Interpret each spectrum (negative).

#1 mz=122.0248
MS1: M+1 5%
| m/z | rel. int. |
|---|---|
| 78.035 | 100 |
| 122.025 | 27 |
Ion C6H4NO2-, likely [M-H]- of C6H5NO2; structure open. Retention 11.4 min. Energy setting: 40.
Structure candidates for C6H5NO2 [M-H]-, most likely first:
nicotinic acid, O=C(O)c1cccnc1 0.41
Isonicotinic acid, O=C(O)c1ccncc1 0.09
none of these 0.50

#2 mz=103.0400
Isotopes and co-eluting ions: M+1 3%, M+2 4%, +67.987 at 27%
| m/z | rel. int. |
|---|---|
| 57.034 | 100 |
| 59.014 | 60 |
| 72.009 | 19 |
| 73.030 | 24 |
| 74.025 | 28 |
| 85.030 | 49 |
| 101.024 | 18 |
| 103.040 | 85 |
Composition C4H7O3-; not identified further. Retention 10.9 min. Energy setting: 40.

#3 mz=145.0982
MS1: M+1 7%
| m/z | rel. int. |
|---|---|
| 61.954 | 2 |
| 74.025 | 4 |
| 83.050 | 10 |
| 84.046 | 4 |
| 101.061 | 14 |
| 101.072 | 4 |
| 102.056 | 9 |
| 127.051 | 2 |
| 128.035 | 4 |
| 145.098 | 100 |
Ion C6H13N2O2-, likely [M-H]- of C6H14N2O2; structure open. Retention 10.8 min. Energy setting: 40.

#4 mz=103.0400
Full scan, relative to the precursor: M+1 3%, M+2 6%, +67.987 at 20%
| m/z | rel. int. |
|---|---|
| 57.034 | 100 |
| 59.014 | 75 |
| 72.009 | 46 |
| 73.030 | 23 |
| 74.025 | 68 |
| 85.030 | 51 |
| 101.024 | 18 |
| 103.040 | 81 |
Composition C4H7O3-; not identified further. Retention 10.7 min. Energy setting: 40.

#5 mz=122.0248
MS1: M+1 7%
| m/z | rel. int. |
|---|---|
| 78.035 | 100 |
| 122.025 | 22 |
Ion C6H4NO2-, likely [M-H]- of C6H5NO2; structure open. Class: Pyridines and derivatives. Retention 11.0 min. Energy setting: 40.
Structure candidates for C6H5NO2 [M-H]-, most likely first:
nicotinic acid, O=C(O)c1cccnc1 0.26
Isonicotinic acid, O=C(O)c1ccncc1 0.08
none of these 0.66

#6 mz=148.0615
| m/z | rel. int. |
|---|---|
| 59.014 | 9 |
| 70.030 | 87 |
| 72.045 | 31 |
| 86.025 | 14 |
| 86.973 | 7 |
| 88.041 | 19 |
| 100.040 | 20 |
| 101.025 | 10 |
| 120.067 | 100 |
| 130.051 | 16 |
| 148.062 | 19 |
Composition C5H10NO4-; not identified further. Retention 11.3 min. Energy setting: 40.

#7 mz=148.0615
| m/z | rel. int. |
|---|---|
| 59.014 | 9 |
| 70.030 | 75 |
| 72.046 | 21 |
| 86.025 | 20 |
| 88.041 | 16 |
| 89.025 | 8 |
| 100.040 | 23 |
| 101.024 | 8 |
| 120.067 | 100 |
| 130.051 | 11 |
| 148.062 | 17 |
Composition C5H10NO4-; not identified further. Retention 10.7 min. Energy setting: 40.

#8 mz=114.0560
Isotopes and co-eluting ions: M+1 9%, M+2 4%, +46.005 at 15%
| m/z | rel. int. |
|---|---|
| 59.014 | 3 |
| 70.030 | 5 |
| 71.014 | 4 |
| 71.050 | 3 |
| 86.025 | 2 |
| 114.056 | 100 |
Ion C5H8NO2-, likely [M-H]- of C5H9NO2; structure open. Retention 10.8 min. Energy setting: 40.

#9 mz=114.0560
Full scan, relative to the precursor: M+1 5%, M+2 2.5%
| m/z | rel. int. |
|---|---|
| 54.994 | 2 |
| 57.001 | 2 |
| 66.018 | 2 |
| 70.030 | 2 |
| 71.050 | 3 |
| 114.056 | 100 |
Composition C5H8NO2-; not identified further. Retention 11.4 min. Energy setting: 40.

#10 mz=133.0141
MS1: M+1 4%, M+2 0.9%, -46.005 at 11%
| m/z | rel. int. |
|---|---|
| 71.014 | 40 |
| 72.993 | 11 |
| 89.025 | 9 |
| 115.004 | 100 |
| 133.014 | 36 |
Composition C4H5O5-; not identified further. Class: Hydroxy acids and derivatives. Retention 10.8 min. Energy setting: 40.

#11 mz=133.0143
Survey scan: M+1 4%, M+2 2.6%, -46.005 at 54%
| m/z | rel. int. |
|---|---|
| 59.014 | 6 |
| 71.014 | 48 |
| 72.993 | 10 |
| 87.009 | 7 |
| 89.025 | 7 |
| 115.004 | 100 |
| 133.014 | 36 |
Composition C4H5O5-; not identified further. Retention 11.2 min. Energy setting: 40.

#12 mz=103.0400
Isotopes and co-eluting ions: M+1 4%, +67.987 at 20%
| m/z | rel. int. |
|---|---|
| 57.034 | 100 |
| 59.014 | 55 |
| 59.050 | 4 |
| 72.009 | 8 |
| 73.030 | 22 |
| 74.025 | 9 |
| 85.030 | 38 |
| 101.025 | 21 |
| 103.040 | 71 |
Composition C4H7O3-; not identified further. Retention 11.4 min. Energy setting: 40.

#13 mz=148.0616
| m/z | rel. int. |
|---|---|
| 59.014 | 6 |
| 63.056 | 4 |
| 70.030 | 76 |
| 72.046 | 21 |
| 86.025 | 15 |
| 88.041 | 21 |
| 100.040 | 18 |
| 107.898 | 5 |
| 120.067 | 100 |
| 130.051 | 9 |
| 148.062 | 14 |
Composition C5H10NO4-; not identified further. Retention 11.5 min. Energy setting: 40.

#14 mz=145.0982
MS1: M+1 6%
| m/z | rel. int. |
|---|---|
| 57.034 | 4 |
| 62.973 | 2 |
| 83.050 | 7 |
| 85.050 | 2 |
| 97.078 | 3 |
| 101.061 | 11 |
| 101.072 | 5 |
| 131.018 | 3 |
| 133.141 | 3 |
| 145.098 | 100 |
Ion C6H13N2O2-, likely [M-H]- of C6H14N2O2; structure open. Retention 11.0 min. Energy setting: 40.

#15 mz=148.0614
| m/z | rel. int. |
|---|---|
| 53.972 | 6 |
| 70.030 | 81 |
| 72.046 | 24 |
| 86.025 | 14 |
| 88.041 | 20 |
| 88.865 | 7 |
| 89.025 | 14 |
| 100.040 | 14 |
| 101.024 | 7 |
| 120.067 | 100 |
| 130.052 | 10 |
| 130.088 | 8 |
Composition C5H10NO4-; not identified further. Retention 11.7 min. Energy setting: 40.

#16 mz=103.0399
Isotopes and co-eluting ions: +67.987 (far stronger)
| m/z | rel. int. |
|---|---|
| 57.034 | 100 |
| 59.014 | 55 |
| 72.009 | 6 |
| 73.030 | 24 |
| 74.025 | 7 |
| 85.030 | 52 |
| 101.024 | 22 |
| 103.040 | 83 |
Composition C4H7O3-; not identified further. Retention 11.8 min. Energy setting: 40.

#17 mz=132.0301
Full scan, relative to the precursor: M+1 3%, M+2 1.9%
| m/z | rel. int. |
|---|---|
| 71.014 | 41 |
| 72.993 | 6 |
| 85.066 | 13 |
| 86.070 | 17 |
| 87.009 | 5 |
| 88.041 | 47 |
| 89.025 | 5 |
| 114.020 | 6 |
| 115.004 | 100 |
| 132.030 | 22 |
Best structure, with high confidence: Aspartic acid, NC(CC(=O)O)C(=O)O (C4H7NO4, [M-H]-). Retention 11.0 min. Energy setting: 40.
Structure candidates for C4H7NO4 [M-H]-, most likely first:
Aspartic acid, NC(CC(=O)O)C(=O)O 0.94
none of these 0.06

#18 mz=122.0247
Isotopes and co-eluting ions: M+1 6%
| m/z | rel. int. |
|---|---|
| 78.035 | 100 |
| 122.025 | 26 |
Ion C6H4NO2-, likely [M-H]- of C6H5NO2; structure open. Retention 11.6 min. Energy setting: 40.
Structure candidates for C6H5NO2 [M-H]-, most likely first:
nicotinic acid, O=C(O)c1cccnc1 0.41
Isonicotinic acid, O=C(O)c1ccncc1 0.08
none of these 0.51

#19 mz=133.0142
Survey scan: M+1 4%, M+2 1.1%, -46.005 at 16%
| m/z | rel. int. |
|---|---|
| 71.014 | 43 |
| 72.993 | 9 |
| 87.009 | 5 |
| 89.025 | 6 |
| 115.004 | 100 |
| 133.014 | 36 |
Composition C4H5O5-; not identified further. Retention 11.0 min. Energy setting: 40.

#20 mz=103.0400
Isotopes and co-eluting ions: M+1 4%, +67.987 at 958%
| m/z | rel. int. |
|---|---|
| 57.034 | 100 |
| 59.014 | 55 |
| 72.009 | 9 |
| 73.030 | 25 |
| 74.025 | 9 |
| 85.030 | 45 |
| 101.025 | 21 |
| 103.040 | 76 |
Composition C4H7O3-; not identified further. Retention 11.6 min. Energy setting: 40.

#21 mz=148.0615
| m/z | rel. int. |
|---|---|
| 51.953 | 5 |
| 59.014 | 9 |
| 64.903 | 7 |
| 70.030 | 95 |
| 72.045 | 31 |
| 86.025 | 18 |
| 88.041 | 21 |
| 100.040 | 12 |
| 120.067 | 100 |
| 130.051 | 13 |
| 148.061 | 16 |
Composition C5H10NO4-; not identified further. Retention 11.1 min. Energy setting: 40.

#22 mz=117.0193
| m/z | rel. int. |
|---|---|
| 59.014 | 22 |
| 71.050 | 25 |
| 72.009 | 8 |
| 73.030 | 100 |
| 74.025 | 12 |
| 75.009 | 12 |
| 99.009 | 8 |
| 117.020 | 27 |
Composition C4H5O4-; not identified further. Retention 11.2 min. Energy setting: 40.

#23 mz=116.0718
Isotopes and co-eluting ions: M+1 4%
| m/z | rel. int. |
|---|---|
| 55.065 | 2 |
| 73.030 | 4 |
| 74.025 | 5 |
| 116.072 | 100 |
Composition C5H10NO2-; not identified further. Retention 11.1 min. Energy setting: 40.

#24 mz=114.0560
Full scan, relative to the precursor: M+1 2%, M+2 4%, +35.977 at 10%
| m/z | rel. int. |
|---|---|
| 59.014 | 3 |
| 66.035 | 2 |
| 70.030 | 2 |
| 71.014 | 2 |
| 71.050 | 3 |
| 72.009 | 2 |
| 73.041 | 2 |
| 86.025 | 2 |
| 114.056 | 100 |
Ion C5H8NO2-, likely [M-H]- of C5H9NO2; structure open. Retention 11.2 min. Energy setting: 40.
Structure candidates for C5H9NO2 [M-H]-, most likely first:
Proline, O=C(O)C1CCCN1 0.18
3-ethylaziridine-2-carboxylic acid, CCC1NC1C(=O)O 0.09
N-Allylglycine, C=CCNCC(=O)O 0.03
none of these 0.70

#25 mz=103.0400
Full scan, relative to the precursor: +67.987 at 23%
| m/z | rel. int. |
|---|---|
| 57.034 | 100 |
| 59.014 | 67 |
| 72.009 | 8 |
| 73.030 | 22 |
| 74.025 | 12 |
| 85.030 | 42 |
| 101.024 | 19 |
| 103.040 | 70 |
Composition C4H7O3-; not identified further. Retention 10.5 min. Energy setting: 40.

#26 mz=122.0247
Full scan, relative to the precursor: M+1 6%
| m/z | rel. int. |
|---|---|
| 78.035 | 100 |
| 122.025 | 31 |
Ion C6H4NO2-, likely [M-H]- of C6H5NO2; structure open. Class: Pyridines and derivatives. Retention 11.8 min. Energy setting: 40.
Structure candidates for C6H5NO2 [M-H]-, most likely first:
nicotinic acid, O=C(O)c1cccnc1 0.18
Isonicotinic acid, O=C(O)c1ccncc1 0.10
none of these 0.72

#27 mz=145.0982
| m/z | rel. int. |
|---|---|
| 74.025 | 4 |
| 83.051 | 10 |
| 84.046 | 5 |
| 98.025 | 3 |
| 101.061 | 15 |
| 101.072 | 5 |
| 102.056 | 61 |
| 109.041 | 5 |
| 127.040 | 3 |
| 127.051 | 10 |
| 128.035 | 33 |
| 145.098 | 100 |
Ion C6H13N2O2-, likely [M-H]- of C6H14N2O2; structure open. Retention 10.6 min. Energy setting: 40.

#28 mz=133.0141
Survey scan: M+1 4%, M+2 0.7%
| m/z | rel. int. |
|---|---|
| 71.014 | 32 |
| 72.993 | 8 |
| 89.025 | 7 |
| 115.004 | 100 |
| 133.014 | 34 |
Composition C4H5O5-; not identified further. Retention 10.6 min. Energy setting: 40.

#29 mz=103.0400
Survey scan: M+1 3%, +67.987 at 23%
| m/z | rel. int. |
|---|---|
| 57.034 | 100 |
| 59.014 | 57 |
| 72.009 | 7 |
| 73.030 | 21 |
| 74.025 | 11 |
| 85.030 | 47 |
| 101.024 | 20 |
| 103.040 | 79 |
Composition C4H7O3-; not identified further. Retention 11.2 min. Energy setting: 40.

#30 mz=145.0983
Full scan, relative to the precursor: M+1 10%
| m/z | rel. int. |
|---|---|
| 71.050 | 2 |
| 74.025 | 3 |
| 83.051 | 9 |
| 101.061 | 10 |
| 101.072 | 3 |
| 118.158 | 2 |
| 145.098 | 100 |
Ion C6H13N2O2-, likely [M-H]- of C6H14N2O2; structure open. Retention 11.2 min. Energy setting: 40.

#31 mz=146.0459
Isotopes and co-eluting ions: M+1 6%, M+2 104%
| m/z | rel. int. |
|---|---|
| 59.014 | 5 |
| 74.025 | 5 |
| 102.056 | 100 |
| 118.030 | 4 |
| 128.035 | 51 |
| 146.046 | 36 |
Composition C5H8NO4-; not identified further. Retention 10.6 min. Energy setting: 40.

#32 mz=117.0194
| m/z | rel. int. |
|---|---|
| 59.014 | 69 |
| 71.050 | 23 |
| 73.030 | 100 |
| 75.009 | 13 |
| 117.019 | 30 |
Composition C4H5O4-; not identified further. Retention 11.8 min. Energy setting: 40.

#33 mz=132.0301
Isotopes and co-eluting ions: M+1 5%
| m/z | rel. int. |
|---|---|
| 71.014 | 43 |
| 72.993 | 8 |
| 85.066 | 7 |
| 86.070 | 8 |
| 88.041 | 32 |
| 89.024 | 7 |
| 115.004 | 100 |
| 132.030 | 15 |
Best structure, with high confidence: Aspartic acid, NC(CC(=O)O)C(=O)O (C4H7NO4, [M-H]-). Retention 10.6 min. Energy setting: 40.
Structure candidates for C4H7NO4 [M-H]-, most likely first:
Aspartic acid, NC(CC(=O)O)C(=O)O 0.95
none of these 0.05

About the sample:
Organism: Mus musculus
MS platform: Thermo Q Exactive Orbitrap
Sample: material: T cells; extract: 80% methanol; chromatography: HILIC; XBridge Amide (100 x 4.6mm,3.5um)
